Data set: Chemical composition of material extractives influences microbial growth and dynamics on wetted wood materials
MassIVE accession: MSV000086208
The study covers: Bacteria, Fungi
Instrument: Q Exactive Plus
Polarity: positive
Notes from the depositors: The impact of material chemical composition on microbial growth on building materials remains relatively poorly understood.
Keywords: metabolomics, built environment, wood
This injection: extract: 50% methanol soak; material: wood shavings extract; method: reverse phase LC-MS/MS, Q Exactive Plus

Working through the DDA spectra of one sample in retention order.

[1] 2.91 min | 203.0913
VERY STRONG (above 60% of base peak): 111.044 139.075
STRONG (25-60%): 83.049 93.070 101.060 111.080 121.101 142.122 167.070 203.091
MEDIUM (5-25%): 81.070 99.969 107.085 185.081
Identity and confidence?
The ion is C9H15O5+. (p = 0.98).
Annotated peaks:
- 203.091: precursor
- 185.081: C9H13O4+
- 167.070: C9H11O3+
- 139.075: C8H11O2+
- 111.080: C7H11O+
- 111.044: C6H7O2+
- 107.085: C8H11+
- 101.060: C5H9O2+
- 93.070: C7H9+
- 83.049: C5H7O+
- 81.070: C6H9+

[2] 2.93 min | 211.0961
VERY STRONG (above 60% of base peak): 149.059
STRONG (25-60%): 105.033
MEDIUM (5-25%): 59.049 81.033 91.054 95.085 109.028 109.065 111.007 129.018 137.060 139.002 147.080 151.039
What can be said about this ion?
The ion is C11H15O4+. Class: Benzene and substituted derivatives. (p = 1.00).
Annotated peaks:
- 151.039: C8H7O3+
- 149.059: C9H9O2+
- 147.080: C10H11O+
- 137.060: C8H9O2+
- 129.018: C5H5O4+
- 111.007: C5H3O3+
- 109.065: C7H9O+
- 109.028: C6H5O2+
- 105.033: C7H5O+
- 95.085: C7H11+
- 91.054: C7H7+
- 81.033: C5H5O+
- 59.049: C3H7O+

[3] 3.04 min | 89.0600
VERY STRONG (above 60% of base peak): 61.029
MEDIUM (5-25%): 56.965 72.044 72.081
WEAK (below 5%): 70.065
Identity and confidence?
The ion is C4H9O2+. May be an in-source fragment. (p = 0.98).
Annotated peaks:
- 61.029: C2H5O2+

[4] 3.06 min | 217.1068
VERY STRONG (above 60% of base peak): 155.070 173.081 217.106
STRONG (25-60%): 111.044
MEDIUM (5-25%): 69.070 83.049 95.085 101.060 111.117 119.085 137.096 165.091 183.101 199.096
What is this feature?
The ion is C10H17O5+. (p = 0.93).
Annotated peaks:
- 217.106: precursor
- 199.096: C10H15O4+
- 173.081: C8H13O4+
- 155.070: C8H11O3+
- 137.096: C9H13O+
- 119.085: C9H11+
- 111.117: C8H15+
- 111.044: C6H7O2+
- 101.060: C5H9O2+
- 95.085: C7H11+
- 83.049: C5H7O+
- 69.070: C5H9+

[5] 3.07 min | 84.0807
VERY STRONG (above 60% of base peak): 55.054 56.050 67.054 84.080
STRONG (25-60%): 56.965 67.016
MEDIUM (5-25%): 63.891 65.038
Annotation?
The ion is C5H10N+. (p = 1.00).
Annotated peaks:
- 84.080: precursor
- 67.054: C5H7+
- 56.050: C3H6N+
- 55.054: C4H7+

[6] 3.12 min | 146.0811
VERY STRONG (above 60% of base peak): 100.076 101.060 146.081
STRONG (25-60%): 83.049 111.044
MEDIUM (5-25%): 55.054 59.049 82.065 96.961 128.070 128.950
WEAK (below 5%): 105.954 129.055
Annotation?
C6H12NO3+; most likely C6H11NO3 as [M+H]+. No structure assigned. (p = 0.81).
Annotated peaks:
- 146.081: precursor
- 129.055: C6H9O3+
- 128.070: C6H10NO2+
- 111.044: C6H7O2+
- 101.060: C5H9O2+
- 100.076: C5H10NO+
- 83.049: C5H7O+
- 82.065: C5H8N+
- 59.049: C3H7O+
- 55.054: C4H7+

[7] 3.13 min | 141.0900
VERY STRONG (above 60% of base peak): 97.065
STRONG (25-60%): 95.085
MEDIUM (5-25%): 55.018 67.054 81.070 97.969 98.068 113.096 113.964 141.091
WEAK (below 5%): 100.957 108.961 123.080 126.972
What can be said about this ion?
The ion is C8H13O2+. (p = 1.00).
Annotated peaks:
- 141.091: precursor
- 123.080: C8H11O+
- 113.096: C7H13O+
- 97.065: C6H9O+
- 95.085: C7H11+
- 81.070: C6H9+
- 67.054: C5H7+
- 55.018: C3H3O+
Ranked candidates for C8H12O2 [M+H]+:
- ethenyl hex-2-enoate, C=COC(=O)C=CCCC 23%
- 6-ethenoxyhex-1-en-3-one, C=COCCCC(=O)C=C 7%
- CCCC=CC(=O)CC=O (in silico) 5%
- 5-oxooct-6-enal, CC=CC(=O)CCCC=O 4%
- ethenyl 4-methylpent-2-enoate, C=COC(=O)C=CC(C)C 4%
- none of these 57%

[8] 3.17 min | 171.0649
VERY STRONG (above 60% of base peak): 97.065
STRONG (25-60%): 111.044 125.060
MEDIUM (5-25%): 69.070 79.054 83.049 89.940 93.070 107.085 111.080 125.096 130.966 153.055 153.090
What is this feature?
The ion is C8H11O4+. (p = 1.00).
Annotated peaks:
- 153.055: C8H9O3+
- 125.060: C7H9O2+
- 111.044: C6H7O2+
- 97.065: C6H9O+
- 93.070: C7H9+
- 83.049: C5H7O+
- 79.054: C6H7+
- 69.070: C5H9+

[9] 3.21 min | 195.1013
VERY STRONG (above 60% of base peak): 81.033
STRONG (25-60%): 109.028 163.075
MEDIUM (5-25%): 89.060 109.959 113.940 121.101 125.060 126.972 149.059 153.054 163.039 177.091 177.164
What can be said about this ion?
The ion is C11H15O3+. (p = 0.99).
Annotated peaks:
- 177.091: C11H13O2+
- 163.075: C10H11O2+
- 153.054: C8H9O3+
- 149.059: C9H9O2+
- 125.060: C7H9O2+
- 121.101: C9H13+
- 109.028: C6H5O2+
- 81.033: C5H5O+

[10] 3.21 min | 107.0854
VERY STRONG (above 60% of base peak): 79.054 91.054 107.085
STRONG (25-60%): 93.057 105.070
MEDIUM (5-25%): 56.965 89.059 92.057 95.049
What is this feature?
The ion is C8H11+. (p = 1.00).
Annotated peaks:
- 107.085: precursor
- 91.054: C7H7+
- 79.054: C6H7+
Ranked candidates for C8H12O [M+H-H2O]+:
- 2,5-dimethylcyclohexa-2,4-dien-1-ol, CC1=CC=C(C)C(O)C1 7%
- 1,5-dimethylcyclohexa-2,4-dien-1-ol, CC1=CC=CC(C)(O)C1 6%
- 1,4-dimethylcyclohexa-2,4-dien-1-ol, CC1=CCC(C)(O)C=C1 5%
- none of these 82%

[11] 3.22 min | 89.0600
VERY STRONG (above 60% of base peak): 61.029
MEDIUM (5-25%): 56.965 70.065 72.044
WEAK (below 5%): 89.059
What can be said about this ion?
The ion is C4H9O2+. May be an in-source fragment. (p = 0.92).
Annotated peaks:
- 89.059: precursor
- 61.029: C2H5O2+

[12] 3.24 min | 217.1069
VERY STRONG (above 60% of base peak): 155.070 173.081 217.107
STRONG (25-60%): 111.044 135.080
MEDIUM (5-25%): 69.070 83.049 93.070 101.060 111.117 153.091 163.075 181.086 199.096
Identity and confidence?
The ion is C10H17O5+. (p = 0.93).
Annotated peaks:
- 217.107: precursor
- 199.096: C10H15O4+
- 181.086: C10H13O3+
- 173.081: C8H13O4+
- 163.075: C10H11O2+
- 155.070: C8H11O3+
- 153.091: C9H13O2+
- 135.080: C9H11O+
- 111.117: C8H15+
- 111.044: C6H7O2+
- 101.060: C5H9O2+
- 93.070: C7H9+
- 83.049: C5H7O+
- 69.070: C5H9+
